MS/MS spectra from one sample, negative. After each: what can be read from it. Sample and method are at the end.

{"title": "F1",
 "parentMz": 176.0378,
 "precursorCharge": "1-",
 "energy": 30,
 "msms": [[46.996, 100, "CH3S-"], [57.034, 2, "C3H5O-"], [58.030, 2], [59.014, 3], [69.034, 2], [70.030, 3, "C3H4NO-"], [73.029, 2], [84.045, 25, "C4H6NO- loss of C2H4O2S"], [87.008, 5], [87.045, 3], [98.024, 59, "C4H4NO2- loss of C2H6OS"], [101.024, 2], [113.024, 2], [113.060, 4], [115.040, 3], [117.019, 4], [128.035, 61, "C5H6NO3- loss of CH4S"], [129.038, 2], [132.048, 4, "C5H10NOS- loss of CO2"], [157.014, 9], [176.038, 60, "C6H10NO3S- (precursor)"]]}
Level 2: N-formyl-l-methionine | C6H11NO3S | [M-H]- | CSCCC(NC=O)C(=O)O Regioisomers cannot be ruled out by MS2. Belongs to Organic acids and derivatives > Carboxylic acids and derivatives. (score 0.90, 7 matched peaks). Eluted at 0.7 min.

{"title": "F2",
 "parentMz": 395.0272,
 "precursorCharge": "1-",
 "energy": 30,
 "msms": [[96.960, 4, "HO4S-"], [109.029, 6, "C6H5O2-"], [146.082, 7], [153.019, 100, "C7H5O4-"], [153.065, 3], [154.022, 5], [217.119, 2], [241.001, 9, "C6H9O8S-"], [275.106, 6], [277.121, 9], [309.094, 7], [315.071, 100, "C13H15O9- loss of SO3"], [316.074, 9], [377.016, 9, "C13H13O11S- loss of H2O"], [395.026, 25, "C13H15O12S- (precursor)"]]}
Likely formula C13H16O12S ([M-H]-, ion C13H15O12S-). (p = 0.99). Eluted at 0.6 min.

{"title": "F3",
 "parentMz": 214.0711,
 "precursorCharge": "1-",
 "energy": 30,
 "msms": [[68.050, 36, "C4H6N-"], [69.054, 2], [70.066, 17, "C4H8N-"], [98.061, 20, "C5H8NO-"], [99.064, 2], [100.076, 3], [114.056, 100, "C5H8NO2-"], [115.060, 7], [169.134, 11], [195.113, 2]]}
Ion formula C9H12NO5-; adduct and structure open. Class: Carboxylic acids and derivatives. (p = 0.93). Eluted at 0.6 min.

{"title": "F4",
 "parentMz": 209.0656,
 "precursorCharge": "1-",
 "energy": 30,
 "msms": [[57.034, 21, "C3H5O-"], [59.014, 22, "C2H3O2-"], [71.014, 5, "C3H3O2-"], [73.029, 3], [85.029, 97, "C4H5O2-"], [86.032, 3], [87.008, 24, "C3H3O3-"], [89.024, 8, "C3H5O3-"], [97.029, 2], [99.008, 5, "C4H3O3-"], [101.024, 3], [111.008, 6, "C5H3O3- loss of C2H10O4"], [115.039, 3], [129.019, 42, "C5H5O4- loss of C2H8O3"], [141.019, 5, "C6H5O4- loss of CH8O3"], [159.029, 12, "C6H7O5- loss of CH6O2"], [209.066, 100, "C7H13O7- (precursor)"]]}
Likely formula C7H14O7 ([M-H]-, ion C7H13O7-). (p = 0.99). Eluted at 0.5 min.
Chance of each structure for C7H14O7 [M-H]-: 2,4,5,6-tetrahydroxy-3-methoxyhexanoic acid, COC(C(O)C(=O)O)C(O)C(O)CO (in silico): 0.12; COC(CO)C(O)C(O)C(O)C(=O)O (in silico): 0.03; something else: 0.85

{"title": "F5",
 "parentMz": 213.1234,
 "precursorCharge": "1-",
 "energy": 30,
 "msms": [[68.050, 18, "C4H6N-"], [70.066, 7, "C4H8N-"], [98.061, 10, "C5H8NO-"], [100.077, 2], [114.056, 49, "C5H8NO2- loss of C5H9NO"], [115.059, 1], [169.134, 6, "C9H17N2O- loss of CO2"], [195.113, 1], [213.124, 100, "C10H17N2O3- (precursor)"]]}
Likely formula C10H18N2O3 ([M-H]-, ion C10H17N2O3-). Class: Carboxylic acids and derivatives. (p = 1.00). Eluted at 0.5 min.

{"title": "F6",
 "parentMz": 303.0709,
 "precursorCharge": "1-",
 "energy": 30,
 "msms": [[59.014, 6, "C2H3O2-"], [71.014, 5, "C3H3O2-"], [73.029, 20, "C3H5O2-"], [85.029, 22, "C4H5O2-"], [87.008, 100, "C3H3O3-"], [95.014, 4], [103.040, 13, "C4H7O3-"], [113.024, 8, "C5H5O3-"], [115.003, 14, "C4H3O4-"], [117.019, 16, "C4H5O4-"], [128.035, 4], [132.030, 11], [149.045, 5, "C5H9O5-"], [155.951, 3], [157.013, 9, "C6H5O5-"], [173.962, 4], [175.024, 22, "C6H7O6-"], [186.025, 8], [186.124, 4], [211.978, 6], [215.972, 8], [284.123, 6]]}
Ion formula C12H15O9-; adduct and structure open. (p = 0.94). Eluted at 0.5 min.

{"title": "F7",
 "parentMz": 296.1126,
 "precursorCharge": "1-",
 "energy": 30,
 "msms": [[101.024, 4, "C4H5O3-"], [147.045, 8, "C9H7O2-"], [149.060, 2], [164.071, 100, "C9H10NO2-"], [165.074, 6], [248.092, 4, "C13H14NO4- loss of CH4O2"], [266.102, 4], [278.024, 4]]}
Likely formula C14H19NO6 ([M-H]-, ion C14H18NO6-). Class: Carboxylic acids and derivatives. (p = 0.96). Eluted at 0.6 min.
Chance of each structure for C14H19NO6 [M-H]-: O=C(O)C(Cc1ccccc1)NC1OC(CO)C(O)C1O: 0.25; O=C(O)C(Cc1ccccc1)NCC(=O)C(O)C(O)CO: 0.15; O=C(O)C(Cc1ccccc1)NCC1(O)OCC(O)C1O: 0.09; O=C(O)C(Cc1ccccc1)NC1OCC(O)C(O)C1O (in silico): 0.04; something else: 0.47

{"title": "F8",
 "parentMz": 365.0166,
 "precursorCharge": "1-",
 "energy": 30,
 "msms": [[96.960, 8, "HO4S-"], [109.029, 9, "C6H5O2-"], [153.019, 100, "C7H5O4-"], [154.022, 4], [210.991, 60, "C5H7O7S-"], [211.995, 2], [285.060, 4, "C12H13O8- loss of SO3"], [321.027, 7, "C11H13O9S- loss of CO2"], [347.006, 3], [365.017, 64, "C12H13O11S- (precursor)"]]}
Ion formula C12H13O11S-; adduct and structure open. (p = 1.00). Eluted at 0.7 min.

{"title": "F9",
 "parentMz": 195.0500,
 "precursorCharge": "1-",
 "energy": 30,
 "msms": [[57.034, 5, "C3H5O-"], [59.014, 23, "C2H3O2-"], [71.014, 6, "C3H3O2-"], [73.029, 3], [75.008, 73, "C2H3O3-"], [85.029, 12, "C4H5O2-"], [87.008, 11, "C3H3O3-"], [89.024, 12, "C3H5O3-"], [99.008, 15, "C4H3O3- loss of C2H8O4"], [101.024, 5, "C4H5O3- loss of C2H6O4"], [102.027, 3], [105.019, 3, "C3H5O4- loss of C3H6O3"], [108.045, 7], [123.045, 6], [129.019, 26, "C5H5O4- loss of CH6O3"], [141.019, 4, "C6H5O4- loss of 3 H2O"], [152.035, 7], [159.029, 14, "C6H7O5- loss of 2 H2O"], [162.048, 4], [165.055, 3], [177.040, 8, "C6H9O6- loss of H2O"], [195.050, 100, "C6H11O7- (precursor)"]]}
Ion formula C6H11O7-; adduct and structure open. Class: Organooxygen compounds. (p = 1.00). Eluted at 0.5 min.

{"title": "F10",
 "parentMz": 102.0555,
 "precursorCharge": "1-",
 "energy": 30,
 "msms": [[57.034, 30, "C3H5O- loss of CH3NO"], [59.014, 100, "C2H3O2- loss of C2H5N"], [73.029, 3], [102.056, 18, "C4H8NO2- (precursor)"]]}
Ion formula C4H8NO2-; adduct and structure open. (p = 1.00). Eluted at 0.5 min.

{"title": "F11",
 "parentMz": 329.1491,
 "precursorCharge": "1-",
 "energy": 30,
 "msms": [[74.024, 100, "C2H4NO2- glycinate"], [88.040, 15, "C3H6NO2-"], [114.056, 18, "C5H8NO2-"], [116.071, 11, "C5H10NO2-"], [118.051, 11, "C4H8NO3-"], [127.051, 31, "C5H7N2O2-"], [128.035, 10, "C5H6NO3-"], [129.103, 21, "C6H13N2O-"], [130.087, 22, "C6H12NO2-"], [141.066, 12, "C6H9N2O2-"], [209.092, 29, "C10H13N2O3-"], [210.095, 10], [213.124, 15, "C10H17N2O3-"], [227.103, 11, "C10H15N2O4-"], [240.135, 22], [240.171, 10], [242.187, 28], [284.124, 63], [284.161, 24], [285.127, 23], [286.176, 69], [300.192, 11]]}
Best structure, with high confidence: Phenylalanine, NC(Cc1ccccc1)C(=O)O (C9H11NO2, [2M-H]-). Class: Carboxylic acids and derivatives. Another ion of the same compound would help confirm this. (p = 0.90). Eluted at 0.6 min.

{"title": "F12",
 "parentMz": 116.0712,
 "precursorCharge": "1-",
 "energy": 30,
 "msms": [[73.029, 100, "C3H5O2- loss of C2H5N"], [99.008, 12], [116.071, 8, "C5H10NO2- (precursor)"]]}
Likely formula C5H11NO2 ([M-H]-, ion C5H10NO2-). Class: Carboxylic acids and derivatives. (p = 0.97). Eluted at 0.5 min.
Chance of each structure for C5H11NO2 [M-H]-: 3-amino-2-methylbutanoic acid, CC(N)C(C)C(=O)O: 0.46; 2-methyl-3-(methylamino)propanoic acid, CNCC(C)C(=O)O: 0.04; something else: 0.50

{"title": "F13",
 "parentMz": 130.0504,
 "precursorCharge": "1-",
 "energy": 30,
 "msms": [[59.014, 44, "C2H3O2- loss of C3H5NO"], [73.029, 87, "C3H5O2- loss of C2H3NO"], [84.081, 30], [87.045, 58, "C4H7O2- loss of HNCO"], [88.040, 100, "C3H6NO2- loss of C2H2O"], [89.024, 53, "C3H5O3- loss of C2H3N"], [113.035, 59], [114.019, 64, "C4H4NO3- loss of CH4"], [130.052, 40, "C5H8NO3- (precursor)"]]}
Likely formula C5H9NO3 ([M-H]-, ion C5H8NO3-). (p = 1.00). Eluted at 0.5 min.
Chance of each structure for C5H9NO3 [M-H]-: N-acetylalanine, CC(=O)NC(C)C(=O)O: 0.22; N-Acetyl-beta-alanine, CC(=O)NCCC(=O)O: 0.05; 4-hydroxyproline, O=C(O)C1CC(O)CN1: 0.04; something else: 0.69

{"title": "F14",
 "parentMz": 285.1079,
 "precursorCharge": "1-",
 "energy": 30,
 "msms": [[74.024, 29, "C2H4NO2-"], [84.045, 5, "C4H6NO-"], [102.056, 6, "C4H8NO2-"], [113.072, 14, "C5H9N2O-"], [114.056, 25, "C5H8NO2-"], [128.035, 44, "C5H6NO3-"], [139.087, 5, "C7H11N2O-"], [146.046, 5, "C5H8NO4-"], [155.082, 12, "C7H11N2O2-"], [155.118, 41, "C8H15N2O-"], [156.066, 59, "C7H10NO3-"], [169.098, 5, "C8H13N2O2-"], [181.097, 6, "C9H13N2O2-"], [199.108, 33, "C9H15N2O3- loss of C3H2O3"], [209.092, 7, "C10H13N2O3- loss of C2H4O3"], [223.108, 11, "C11H15N2O3- loss of CH2O3"], [240.170, 5], [241.118, 44, "C11H17N2O4- loss of CO2"], [242.186, 8], [267.097, 72, "C12H15N2O5- loss of H2O"], [268.101, 6], [285.107, 100, "C12H17N2O6- (precursor)"]]}
Likely formula C12H18N2O6 ([M-H]-, ion C12H17N2O6-). Class: Carboxylic acids and derivatives. (p = 1.00). Eluted at 0.6 min.
Chance of each structure for C12H18N2O6 [M-H]-: CC(=O)N1CCCC1C(=O)NC(CCC(=O)O)C(=O)O (in silico): 0.19; something else: 0.81

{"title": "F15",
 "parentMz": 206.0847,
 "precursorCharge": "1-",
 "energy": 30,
 "msms": [[119.053, 100, "C5H11OS- loss of C3H5NO2"], [120.057, 4], [164.071, 3], [206.084, 6, "C8H16NO3S- (precursor)"]]}
Likely formula C8H17NO3S ([M-H]-, ion C8H16NO3S-). Class: Carboxylic acids and derivatives. (p = 0.95). Eluted at 0.6 min.
Chance of each structure for C8H17NO3S [M-H]-: 2-amino-3-(5-hydroxypentylsulfanyl)propanoic acid, NC(CSCCCCCO)C(=O)O: 0.06; Felinine, CC(C)(CCO)SCC(N)C(=O)O: 0.05; something else: 0.89

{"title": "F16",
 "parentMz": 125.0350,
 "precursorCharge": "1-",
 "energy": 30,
 "msms": [[41.998, 51, "CNO- loss of C4H5NO"], [97.029, 1], [125.035, 100, "C5H5N2O2- (precursor)"]]}
Likely formula C5H6N2O2 ([M-H]-, ion C5H5N2O2-). (p = 0.98). Eluted at 0.6 min.
Chance of each structure for C5H6N2O2 [M-H]-: Thymine, Cc1cnc(O)nc1O: 0.30; 6-methyl-1H-pyrimidine-2,4-dione, Cc1cc(=O)[nH]c(=O)[nH]1: 0.12; 4-ethenyl-5-hydroxy-1,3-dihydroimidazol-2-one, C=Cc1[nH]c(=O)[nH]c1O: 0.07; something else: 0.51

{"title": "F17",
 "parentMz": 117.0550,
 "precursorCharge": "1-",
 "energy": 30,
 "msms": [[59.014, 3], [73.029, 100, "C3H5O2- loss of C2H4O"], [99.008, 11], [117.055, 3, "C5H9O3- (precursor)"]]}
Ion formula C5H9O3-; adduct and structure open. (p = 1.00). Eluted at 0.6 min.

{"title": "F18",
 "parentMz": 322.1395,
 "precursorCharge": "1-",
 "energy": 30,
 "msms": [[59.014, 8, "C2H3O2-"], [71.014, 5, "C3H3O2-"], [82.029, 32, "C4H4NO-"], [85.029, 10, "C4H5O2-"], [87.008, 13, "C3H3O3-"], [89.024, 6, "C3H5O3-"], [113.024, 6, "C5H5O3-"], [114.056, 87, "C5H8NO2-"], [115.003, 11, "C4H3O4-"], [127.051, 6, "C5H7N2O2-"], [144.045, 6, "C9H6NO-"], [153.066, 7, "C7H9N2O2-"], [164.071, 5, "C9H10NO2-"], [175.024, 5], [179.045, 84, "C8H7N2O3-"], [187.050, 10, "C10H7N2O2-"], [193.097, 6, "C10H13N2O2-"], [195.113, 9, "C10H15N2O2-"], [207.077, 45, "C10H11N2O3-"], [259.071, 6, "C13H11N2O4- loss of C2H9NO"], [278.150, 53, "C14H20N3O3- loss of CO2"], [322.140, 100, "C15H20N3O5- (precursor)"]]}
Ion formula C15H20N3O5-; adduct and structure open. (p = 0.98). Eluted at 0.6 min.

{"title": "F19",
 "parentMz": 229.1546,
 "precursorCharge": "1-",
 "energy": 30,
 "msms": [[57.034, 2, "C3H5O-"], [82.066, 3, "C5H8N-"], [96.045, 2, "C5H6NO-"], [96.960, 9], [99.008, 3, "C4H3O3-"], [108.045, 2, "C6H6NO-"], [114.002, 5], [114.056, 3, "C5H8NO2-"], [115.059, 2], [115.087, 1, "C5H11N2O-"], [116.071, 13, "C5H10NO2-"], [119.086, 2, "C9H11-"], [130.087, 11, "C6H12NO2- loss of C5H9NO"], [142.033, 13], [149.027, 2], [158.061, 2], [184.116, 2], [185.056, 2], [185.165, 31, "C10H21N2O- loss of CO2"], [186.022, 5], [186.169, 3], [229.155, 100, "C11H21N2O3- (precursor)"]]}
Likely formula C11H22N2O3 ([M-H]-, ion C11H21N2O3-). Class: Carboxylic acids and derivatives. (p = 0.99). Eluted at 0.6 min.

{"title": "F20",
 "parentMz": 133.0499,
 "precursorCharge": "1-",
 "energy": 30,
 "msms": [[59.014, 10, "C2H3O2- loss of C3H6O2"], [71.014, 3], [75.008, 100, "C2H3O3- loss of C3H6O"], [89.024, 13, "C3H5O3- loss of C2H4O"], [92.025, 6], [107.036, 3], [117.019, 8, "C4H5O4- loss of CH4"]]}
Ion formula C5H9O4-; adduct and structure open. (p = 1.00). Eluted at 0.5 min.

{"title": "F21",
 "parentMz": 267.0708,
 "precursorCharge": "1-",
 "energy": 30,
 "msms": [[59.014, 20, "C2H3O2-"], [71.014, 21, "C3H3O2-"], [75.008, 12, "C2H3O3-"], [85.029, 23, "C4H5O2-"], [87.008, 10, "C3H3O3-"], [89.024, 16, "C3H5O3-"], [95.013, 4, "C5H3O2-"], [99.008, 8, "C4H3O3-"], [103.003, 4, "C3H3O4-"], [110.072, 8], [113.024, 54, "C5H5O3-"], [117.019, 6, "C4H5O4-"], [129.019, 4, "C5H5O4-"], [129.103, 3], [150.042, 5], [153.066, 4], [154.062, 4], [175.024, 3, "C6H7O6- loss of C3H8O3"], [207.050, 4, "C7H11O7- loss of C2H4O2"], [223.156, 7], [249.060, 6, "C9H13O8- loss of H2O"], [267.071, 100, "C9H15O9- (precursor)"]]}
Ion formula C9H15O9-; adduct and structure open. (p = 1.00). Eluted at 0.5 min.

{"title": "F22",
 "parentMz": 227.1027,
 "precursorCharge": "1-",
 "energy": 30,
 "msms": [[82.029, 11, "C4H4NO-"], [82.066, 5, "C5H8N-"], [84.045, 2], [112.040, 6, "C5H6NO2-"], [112.076, 3], [114.056, 10, "C5H8NO2-"], [116.071, 5, "C5H10NO2-"], [127.087, 11, "C6H11N2O-"], [155.082, 3], [183.113, 97, "C9H15N2O2- loss of CO2"], [184.116, 7], [227.103, 100, "C10H15N2O4- (precursor)"]]}
Ion formula C10H15N2O4-; adduct and structure open. Class: Carboxylic acids and derivatives. (p = 1.00). Eluted at 0.7 min.

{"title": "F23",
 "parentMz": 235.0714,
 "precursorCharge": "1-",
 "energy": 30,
 "msms": [[59.014, 15, "C2H3O2-"], [85.029, 13, "C4H5O2-"], [87.056, 34, "C3H7N2O-"], [88.040, 16, "C3H6NO2-"], [105.038, 17], [130.066, 14, "C9H8N-"], [131.037, 100, "C8H5NO-•"], [132.044, 13, "C8H6NO-"], [144.045, 27, "C9H6NO- loss of C2H5NO3"], [146.061, 17, "C9H8NO- loss of C2H3NO3"], [147.045, 23, "C9H7O2- loss of C2H4N2O2"], [148.039, 11, "C8H6NO2- loss of C3H5NO2"], [149.045, 23], [149.064, 12], [154.053, 26, "C10H6N2-•"], [155.061, 59, "C10H7N2- loss of CH4O4"], [157.076, 31, "C10H9N2- loss of CH2O4"], [162.893, 14], [164.071, 60, "C9H10NO2- loss of C2HNO2"], [174.055, 22, "C10H8NO2- loss of CH3NO2"], [190.050, 13, "C10H8NO3- loss of CH3NO"], [235.073, 20, "C11H11N2O4- (precursor)"]]}
Likely formula C11H12N2O4 ([M-H]-, ion C11H11N2O4-). (p = 0.76). Eluted at 0.7 min.

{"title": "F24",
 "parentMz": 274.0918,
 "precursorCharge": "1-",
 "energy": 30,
 "msms": [[58.030, 4, "C2H4NO-"], [71.014, 5, "C3H3O2-"], [73.029, 11, "C3H5O2-"], [74.025, 2], [89.024, 81, "C3H5O3-"], [90.027, 2], [99.008, 3], [100.040, 5, "C4H6NO2-"], [112.040, 2], [117.019, 73, "C4H5O4-"], [118.022, 13], [119.023, 2], [128.035, 2], [142.050, 4, "C6H8NO3-"], [149.045, 2], [154.050, 2], [172.976, 9], [173.980, 2], [202.071, 6, "C8H12NO5- loss of C3H4O2"], [232.081, 6, "C9H14NO6- loss of C2H2O"], [257.113, 8], [274.092, 100, "C11H16NO7- (precursor)"]]}
Likely formula C11H17NO7 ([M-H]-, ion C11H16NO7-). (p = 0.93). Eluted at 0.5 min.
Chance of each structure for C11H17NO7 [M-H]-: CC(O)=NC1C2OCC(O2)C(O)C1OC(C)C(=O)O: 0.26; C=CC(=O)N(C(C)=O)C1C(O)OC(CO)C(O)C1O: 0.04; something else: 0.70

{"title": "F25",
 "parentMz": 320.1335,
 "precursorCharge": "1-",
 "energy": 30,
 "msms": [[59.014, 7, "C2H3O2-"], [69.034, 6, "C4H5O-"], [72.993, 24, "C2HO3-"], [73.029, 15, "C3H5O2-"], [85.029, 35, "C4H5O2-"], [87.008, 100, "C3H3O3-"], [97.029, 24, "C5H5O2-"], [103.040, 16, "C4H7O3-"], [113.024, 42, "C5H5O3-"], [115.003, 18, "C4H3O4-"], [115.039, 5, "C5H7O3-"], [117.019, 6, "C4H5O4-"], [128.035, 9, "C5H6NO3-"], [130.087, 57, "C6H12NO2-"], [132.030, 22, "C4H6NO4-"], [149.045, 27, "C5H9O5-"], [157.013, 12, "C6H5O5-"], [175.024, 48, "C6H7O6-"], [182.118, 7, "C10H16NO2-"], [217.034, 27, "C8H9O7-"], [226.107, 14, "C11H16NO4- loss of C2H6O4"], [257.112, 6]]}
Likely formula C13H23NO8 ([M-H]-, ion C13H22NO8-). (p = 0.84). Eluted at 0.5 min.

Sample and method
Sample origin: Medicago sativa (alfalfa silage)
MS platform: Thermo Orbitrap Exploris 120
Preparation in this study: Freeze-dried silage extracted with methanol:acetonitrile:water (2:2:1) with internal standards, sonicated. Kinetex C18 UPLC, Orbitrap Exploris 120, positive and negative ESI, data-dependent MS/MS.
Treatment: Lactiplantibacillus plantarum BX62 inoculation
Material: alfalfa silage
Method: negative mode
Sample metadata: factor: BX62 inoculation; chromatography: Reversed phase; Phenomenex Kinetex HILIC (50 x 2.1 mm, 2.6 μm)
Study: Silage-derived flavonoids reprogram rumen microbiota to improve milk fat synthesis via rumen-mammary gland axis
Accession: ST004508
